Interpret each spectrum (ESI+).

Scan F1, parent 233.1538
s above 30% of base peak: 189.1274 [C13H17O+], 233.1537 [C15H21O2+ precursor]
m 10-30%: 173.1327 [C13H17+], 215.1070
w below 10%: 81.0701 [C6H9+], 105.0700 [C8H9+], 107.0855 [C8H11+], 119.0857 [C9H11+], 131.0856 [C10H11+], 145.1013 [C11H13+], 159.1170 [C12H15+], 161.1329 [C12H17+], 173.0963 [C12H13O+], 215.1422
Annotation: Composition C15H21O2+; not identified further. RT 8.6 min.

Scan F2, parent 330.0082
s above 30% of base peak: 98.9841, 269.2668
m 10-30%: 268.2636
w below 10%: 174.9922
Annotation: Unknown. RT 9.2 min.

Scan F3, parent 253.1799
s above 30% of base peak: 109.0649 [C7H9O+], 161.0963, 161.1326 [C12H17+], 163.1119 [C11H15O+], 179.1431 [C12H19O+], 203.1432 [C14H19O+], 221.1538 [C14H21O2+]
m 10-30%: 119.0856 [C9H11+], 121.0649 [C8H9O+], 121.1012 [C9H13+], 133.1012 [C10H13+], 143.0856, 145.1012, 253.1801 [C15H25O3+ precursor]
Annotation: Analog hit: Eremofortin B | CC(C)=C1CC2(C)C(=CC1=O)C1OC1C(O)C2C | [M+H]+ | delta +4.0313 | +H4. Ion C15H25O3+, neutral C15H24O3. The scaffold is a hypothesis. RT 8.7 min.

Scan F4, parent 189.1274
s above 30% of base peak: 189.1275 [C13H17O+ precursor]
m 10-30%: 174.1041 [C12H14O+•]
w below 10%: 105.0700 [C8H9+], 119.0857 [C9H11+], 133.1012 [C10H13+], 135.0800 [C9H11O+], 143.0854 [C11H11+], 147.0804 [C10H11O+], 147.1168 [C11H15+], 159.0807 [C11H11O+], 160.0887 [C11H12O+•], 161.0963 [C11H13O+], 161.1325 [C12H17+], 171.1169 [C13H15+]
Annotation: Composition C13H17O+; not identified further. RT 8.9 min.

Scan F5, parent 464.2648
s above 30% of base peak: 97.1013 [C7H13+], 125.0962 [C8H13O+], 189.1122 [C9H17O4+], 227.1277 [C12H19O4+], 245.1384 [C12H21O5+], 259.1541 [C13H23O5+], 429.2494
m 10-30%: 83.0856 [C6H11+], 107.0855 [C8H11+], 135.0806 [C9H11O+], 153.0916 [C9H13O2+], 171.1017 [C9H15O3+], 203.1274 [C10H19O4+], 401.2363
Annotation: Composition C25H38NO7+; not identified further. RT 9.1 min.

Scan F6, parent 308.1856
s above 30% of base peak: 193.0861 [C11H13O3+], 291.1594 [C17H23O4+]
m 10-30%: 99.0805 [C6H11O+], 151.0756 [C9H11O2+], 161.0599 [C10H9O2+], 185.0597, 273.1487 [C17H21O3+]
w below 10%: 133.0650 [C9H9O+], 201.1275 [C14H17O+], 203.0703, 213.1276 [C15H17O+], 231.1383 [C15H19O2+], 245.1539 [C16H21O2+], 308.1870 [C17H26NO4+ precursor]
Annotation: Likely formula C17H22O4 ([M+NH4]+, ion C17H26NO4+). RT 8.8 min.

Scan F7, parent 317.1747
s above 30% of base peak: 107.0492 [C7H7O+], 211.1329 [C12H19O3+]
m 10-30%: 151.1119 [C10H15O+], 317.1744 [C19H25O4+ precursor]
w below 10%: 101.0598 [C5H9O2+], 111.0442, 129.0546, 139.1118, 153.0547 [C8H9O3+], 209.1173 [C12H17O3+], 257.1535 [C17H21O2+], 299.1641 [C19H23O3+]
Annotation: Likely formula C19H24O4 ([M+H]+, ion C19H25O4+). RT 9.3 min.

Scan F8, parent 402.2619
s above 30% of base peak: 117.0910 [C6H13O2+], 175.1331 [C9H19O3+]
m 10-30%: 135.0569, 233.1749 [C12H25O4+], 367.1924, 385.1983, 385.2427
w below 10%: 81.0700 [C6H9+], 95.0855 [C7H11+], 109.0648 [C7H9O+], 115.0752 [C6H11O2+], 119.0857 [C9H11+], 145.1012 [C11H13+], 155.1068 [C9H15O2+]
Annotation: Composition C22H37NNaO4+; not identified further. Another ion of the same compound would help confirm this. RT 9.2 min.

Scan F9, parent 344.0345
s above 30% of base peak: 98.9842, 174.9923
m 10-30%: 251.0003
w below 10%: 327.0085 [C9H19Cl3O4P+]
Annotation: Likely formula C9H18Cl3O4P ([M+NH4]+, ion C9H22Cl3NO4P+). Likely class: Organic phosphoric acids and derivatives. RT 9.3 min.
Chance of each structure for C9H18Cl3O4P [M+NH4]+: Tris(1-chloro-2-propyl)phosphate, CC(CCl)OP(=O)(OC(C)CCl)OC(C)CCl 0.30 | Tris(3-chloropropyl) phosphate, O=P(OCCCCl)(OCCCCl)OCCCCl 0.07 | Tris(2-chloropropyl) phosphate, CC(Cl)COP(=O)(OCC(C)Cl)OCC(C)Cl 0.05 | bis(1-chloropropan-2-yl) 2-chloropropyl phosphate, CC(Cl)COP(=O)(OC(C)CCl)OC(C)CCl 0.04 | other 0.54

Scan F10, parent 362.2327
s above 30% of base peak: 135.0804 [C9H11O+], 171.1169 [C13H15+], 299.1640 [C19H23O3+], 299.2004 [C20H27O2+], 327.1588, 327.1957 [C21H27O3+], 345.1690, 345.2065 [C21H29O4+]
m 10-30%: 95.0855 [C7H11+], 145.1015 [C11H13+], 203.1062 [C13H15O2+], 281.1541 [C19H21O2+], 313.1428, 313.1793 [C20H25O3+]
Annotation: Likely formula C21H28O4 ([M+NH4]+, ion C21H32NO4+). RT 9.4 min.

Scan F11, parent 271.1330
s above 30% of base peak: 187.0756 [C12H11O2+], 187.1118 [C13H15O+], 195.0806 [C14H11O+], 271.1332 [C17H19O3+ precursor]
m 10-30%: 83.0493 [C5H7O+], 141.0697 [C11H9+], 145.1012 [C11H13+], 171.1170 [C13H15+], 211.1118 [C15H15O+], 211.1482, 225.1637, 229.1588, 253.1223 [C17H17O2+], 253.1588
Annotation: Composition C17H19O3+; not identified further. RT 9.4 min.

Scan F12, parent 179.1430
s above 30% of base peak: 179.1430 [C12H19O+ precursor]
m 10-30%: 109.0649 [C7H9O+]
w below 10%: 81.0700 [C6H9+], 93.0698 [C7H9+], 95.0857 [C7H11+], 105.0698 [C8H9+], 107.0855 [C8H11+], 119.0856 [C9H11+], 121.1013 [C9H13+], 123.0807 [C8H11O+], 133.1013 [C10H13+], 137.0962 [C9H13O+], 161.0960, 161.1325 [C12H17+]
Annotation: Composition C12H19O+; not identified further. RT 9.4 min.

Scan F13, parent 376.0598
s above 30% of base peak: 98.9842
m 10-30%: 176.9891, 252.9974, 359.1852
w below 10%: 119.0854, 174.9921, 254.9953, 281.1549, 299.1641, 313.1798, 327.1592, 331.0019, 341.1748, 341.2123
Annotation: No confident match or formula. RT 9.3 min.

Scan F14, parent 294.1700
s above 30% of base peak: 231.1382 [C15H19O2+], 241.1226 [C16H17O2+], 259.1331 [C16H19O3+], 277.1438 [C16H21O4+]
m 10-30%: 165.0911 [C10H13O2+], 189.0912 [C12H13O2+], 203.1069 [C13H15O2+], 215.1071 [C14H15O2+], 217.1224 [C14H17O2+]
w below 10%: 139.0755 [C8H11O2+], 151.0753 [C9H11O2+], 189.1275 [C13H17O+], 213.1273 [C15H17O+], 277.1776
Annotation: Likely formula C16H20O4 ([M+NH4]+, ion C16H24NO4+). RT 9.0 min.
Chance of each structure for C16H20O4 [M+NH4]+: CC1=C(C)C(=O)C(CCC2(C)CCC(=O)O2)=C(C)C1=O 0.24 | CC(=CCC1=C(C)C(=O)C(C)=C(C)C1=O)CCC(=O)O 0.16 | other 0.60

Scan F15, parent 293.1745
s above 30% of base peak: 95.0492 [C6H7O+], 121.1013 [C9H13+], 153.0548 [C8H9O3+], 156.9957, 219.1019 [C13H15O3+], 247.1694 [C16H23O2+], 252.2299, 275.1648 [C17H23O3+], 293.1742 [C17H25O4+ precursor]
m 10-30%: 109.1011 [C8H13+], 145.1014 [C11H13+], 173.1326 [C13H17+], 229.1587 [C16H21O+], 257.1548 [C17H21O2+]
Annotation: Composition C17H25O4+; not identified further. RT 8.8 min.

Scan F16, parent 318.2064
s above 30% of base peak: 81.0702 [C6H9+], 95.0857 [C7H11+], 173.1328 [C13H17+], 191.1432 [C13H19O+], 223.1693 [C14H23O2+], 255.1755 [C18H23O+], 283.1696 [C19H23O2+], 301.1786
m 10-30%: 109.1012 [C8H13+], 163.1485 [C12H19+], 181.1588 [C12H21O+], 241.1583 [C17H21O+], 300.2023, 318.2074 [C19H28NO3+ precursor]
Annotation: Likely formula C19H24O3 ([M+NH4]+, ion C19H28NO3+). RT 9.6 min.

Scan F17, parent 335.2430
s above 30% of base peak: 185.1538 [C11H21O2+], 317.2113
m 10-30%: 95.0855 [C7H11+], 107.0859 [C8H11+], 119.0855 [C9H11+], 121.1012 [C9H13+], 145.1013 [C11H13+], 159.1165 [C12H15+], 173.1328 [C13H17+], 215.1433, 257.1538, 299.2005, 303.1591, 318.1779
Annotation: Likely formula C17H34O6 ([M+H]+, ion C17H35O6+). RT 9.6 min.
Chance of each structure for C17H34O6 [M+H]+: 2-[2-[2-(2-hydroxyethoxy)ethoxy]ethoxy]ethyl nonanoate, CCCCCCCCC(=O)OCCOCCOCCOCCO 0.16 | other 0.84

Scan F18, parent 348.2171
s above 30% of base peak: 271.1692 [C18H23O2+], 285.1850 [C19H25O2+], 313.1797 [C20H25O3+], 331.1903 [C20H27O4+]
m 10-30%: 95.0856 [C7H11+], 107.0856 [C8H11+], 121.1012 [C9H13+], 171.1171 [C13H15+], 187.1115 [C13H15O+], 267.1745 [C19H23O+], 285.1494 [C18H21O3+], 295.1700 [C20H23O2+], 331.1538, 348.2216
Annotation: Composition C20H30NO4+; not identified further. RT 9.5 min.

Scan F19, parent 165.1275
s above 30% of base peak: 165.1275 [C11H17O+ precursor]
m 10-30%: 81.0701 [C6H9+], 109.0649 [C7H9O+]
w below 10%: 79.0545 [C6H7+], 83.0857 [C6H11+], 93.0700 [C7H9+], 95.0856 [C7H11+], 105.0700 [C8H9+], 107.0856 [C8H11+], 119.0856 [C9H11+], 121.1012 [C9H13+], 123.0804 [C8H11O+], 123.1169 [C9H15+], 147.1169 [C11H15+]
Annotation: Composition C11H17O+; not identified further. RT 8.7 min.

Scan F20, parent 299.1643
s above 30% of base peak: 137.0598 [C8H9O2+], 249.1488 [C15H21O3+], 299.1644 [C19H23O3+ precursor]
m 10-30%: 207.1380 [C13H19O2+]
w below 10%: 119.0856 [C9H11+], 165.0911 [C10H13O2+], 175.0758 [C11H11O2+], 239.1063 [C16H15O2+], 239.1432 [C17H19O+], 253.1600, 257.1165 [C16H17O3+], 271.1687 [C18H23O2+], 281.1523, 281.1788
Annotation: Composition C19H23O3+; not identified further. RT 9.4 min.

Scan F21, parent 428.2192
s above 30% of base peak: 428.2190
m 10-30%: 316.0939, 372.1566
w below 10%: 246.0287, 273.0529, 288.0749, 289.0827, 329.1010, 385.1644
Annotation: Not annotated. RT 9.6 min.

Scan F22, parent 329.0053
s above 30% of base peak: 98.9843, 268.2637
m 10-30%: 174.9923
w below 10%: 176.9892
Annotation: Not annotated. RT 9.4 min.

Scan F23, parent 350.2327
s above 30% of base peak: 297.1850 [C20H25O2+], 315.1956 [C20H27O3+], 333.2059 [C20H29O4+]
m 10-30%: 213.1276, 215.1433 [C15H19O+], 269.1901 [C19H25O+], 287.2006 [C19H27O2+], 350.2339 [C20H32NO4+ precursor]
w below 10%: 81.0701 [C6H9+], 173.1327 [C13H17+], 187.1482 [C14H19+], 214.1353, 255.1743 [C18H23O+], 273.1850 [C18H25O2+]
Annotation: Likely formula C20H28O4 ([M+NH4]+, ion C20H32NO4+). RT 9.4 min.

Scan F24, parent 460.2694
s above 30% of base peak: 119.0856 [C9H11+], 135.0806 [C9H11O+], 255.2514
m 10-30%: 95.0858 [C7H11+], 105.0698 [C8H9+], 107.0855 [C8H11+], 109.1011 [C8H13+], 117.0910 [C6H13O2+], 175.1332 [C9H19O3+], 254.2485 [C16H32NO+], 295.1704 [C20H23O2+], 379.2280 [C25H31O3+], 425.2327 [C26H33O5+]
w below 10%: 109.0649 [C7H9O+]
Annotation: Composition C26H38NO6+; not identified further. RT 9.6 min.

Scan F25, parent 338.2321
s above 30% of base peak: 123.1169 [C9H15+], 293.2112 [C18H29O3+], 321.2060 [C19H29O4+], 338.2328 [C19H32NO4+ precursor]
m 10-30%: 201.1638 [C15H21+], 275.2005 [C18H27O2+]
w below 10%: 107.0854 [C8H11+], 109.1013 [C8H13+], 145.1013 [C11H13+], 173.1326 [C13H17+], 219.1383 [C14H19O2+], 257.1899 [C18H25O+], 303.1953 [C19H27O3+], 321.1708
Annotation: Likely formula C19H28O4 ([M+NH4]+, ion C19H32NO4+). RT 9.2 min.

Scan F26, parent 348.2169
s above 30% of base peak: 331.1904 [C20H27O4+]
m 10-30%: 109.1013 [C8H13+], 111.1169 [C8H15+], 159.0805 [C11H11O+], 269.1902 [C19H25O+], 313.1793 [C20H25O3+], 331.1545
w below 10%: 185.0963 [C13H13O+], 203.0704 [C12H11O3+], 267.1743 [C19H23O+], 271.1694, 285.1485, 285.1848 [C19H25O2+], 295.1685 [C20H23O2+]
Annotation: Likely formula C20H26O4 ([M+NH4]+, ion C20H30NO4+). RT 8.8 min.

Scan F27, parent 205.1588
s above 30% of base peak: 107.0856 [C8H11+], 145.1013 [C11H13+], 147.1170 [C11H15+], 161.1328 [C12H17+], 163.1483 [C12H19+], 187.1484 [C14H19+], 205.1591 [C14H21O+ precursor]
m 10-30%: 97.0649 [C6H9O+], 105.0700 [C8H9+], 119.0856 [C9H11+], 121.1013 [C9H13+], 159.1170 [C12H15+], 163.1124 [C11H15O+], 187.1121
Annotation: Composition C14H21O+; not identified further. RT 9.5 min.

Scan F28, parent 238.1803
s above 30% of base peak: 111.0805 [C7H11O+], 203.1432 [C14H19O+], 221.1538 [C14H21O2+], 238.1803 [C14H24NO2+ precursor]
m 10-30%: 81.0701 [C6H9+], 119.0856 [C9H11+], 161.0963 [C11H13O+], 161.1326 [C12H17+], 163.1118 [C11H15O+], 189.1274 [C13H17O+], 206.1540 [C13H20NO+]
w below 10%: 159.1169 [C12H15+], 164.1070 [C10H14NO+], 185.1328 [C14H17+]
Annotation: Composition C14H24NO2+; not identified further. RT 8.4 min.

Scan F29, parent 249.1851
s above 30% of base peak: 173.1326 [C13H17+], 175.1116 [C12H15O+], 189.1274 [C13H17O+], 191.1429 [C13H19O+], 231.1743 [C16H23O+], 249.1851 [C16H25O2+ precursor]
m 10-30%: 119.0857 [C9H11+], 133.1013 [C10H13+], 147.1168 [C11H15+], 149.0964 [C10H13O+], 171.1169 [C13H15+], 189.1638 [C14H21+], 217.1230, 231.1387
Annotation: Composition C16H25O2+; not identified further. RT 9.6 min.

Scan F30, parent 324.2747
s above 30% of base peak: 115.1118 [C7H15O+], 117.0911 [C6H13O2+], 173.1538 [C10H21O2+], 289.1797, 307.1902, 307.2475 [C16H35O5+]
m 10-30%: 111.0442 [C6H7O2+], 243.1754, 247.1331, 261.1846, 271.1690, 275.1646, 289.1436, 307.1541
Annotation: Likely formula C16H34O5 ([M+NH4]+, ion C16H38NO5+). Likely class: Organooxygen compounds. RT 9.0 min.
Chance of each structure for C16H34O5 [M+NH4]+: CCCCOCC(C)OCC(C)OCC(C)OCC(C)O 0.09 | 3-[3-[3-(3-butoxypropoxy)propoxy]propoxy]propan-1-ol, CCCCOCCCOCCCOCCCOCCCO 0.08 | other 0.83

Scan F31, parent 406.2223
s above 30% of base peak: 311.1639 [C20H23O3+], 325.1799 [C21H25O3+], 343.1903 [C21H27O4+], 371.1853 [C22H27O5+], 389.1971 [C22H29O6+]
m 10-30%: 109.0649 [C7H9O+], 119.0855 [C9H11+], 145.1011 [C11H13+], 283.1696 [C19H23O2+], 297.1848 [C20H25O2+], 329.1749 [C20H25O4+], 353.1744 [C22H25O4+], 357.1703 [C21H25O5+], 406.2283
Annotation: Likely formula C22H28O6 ([M+NH4]+, ion C22H32NO6+). RT 8.4 min.

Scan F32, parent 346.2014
s above 30% of base peak: 346.2023 [C20H28NO4+ precursor]
m 10-30%: 220.1330 [C13H18NO2+], 283.1690 [C19H23O2+], 286.1807 [C18H24NO2+], 311.1649 [C20H23O3+], 329.1754 [C20H25O4+]
w below 10%: 91.0545 [C7H7+], 119.0856 [C9H11+], 157.1014 [C12H13+], 171.1167 [C13H15+], 254.2483, 301.1812, 328.1954, 329.1381
Annotation: Composition C20H28NO4+; not identified further. RT 8.9 min.

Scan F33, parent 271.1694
s above 30% of base peak: 161.0963 [C11H13O+], 271.1693 [C18H23O2+ precursor]
m 10-30%: 111.0806 [C7H11O+], 157.1014 [C12H13+], 169.1013 [C13H13+], 171.1171 [C13H15+], 175.1120 [C12H15O+], 187.1120 [C13H15O+], 197.0967 [C14H13O+], 211.1484 [C16H19+], 213.0372, 229.1590 [C16H21O+]
w below 10%: 173.0961 [C12H13O+], 226.1230
Annotation: Composition C18H23O2+; not identified further. RT 9.1 min.

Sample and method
Source given for the study: Ocean Environmental Samples
Instrument: Q Exactive
Study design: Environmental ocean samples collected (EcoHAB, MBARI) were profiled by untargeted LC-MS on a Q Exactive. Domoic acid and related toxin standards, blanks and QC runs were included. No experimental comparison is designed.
Method: Q Exactive
Dataset: 220420 EcoHABMBARI0421 EnvMetabOrbi
Tags: Ocean
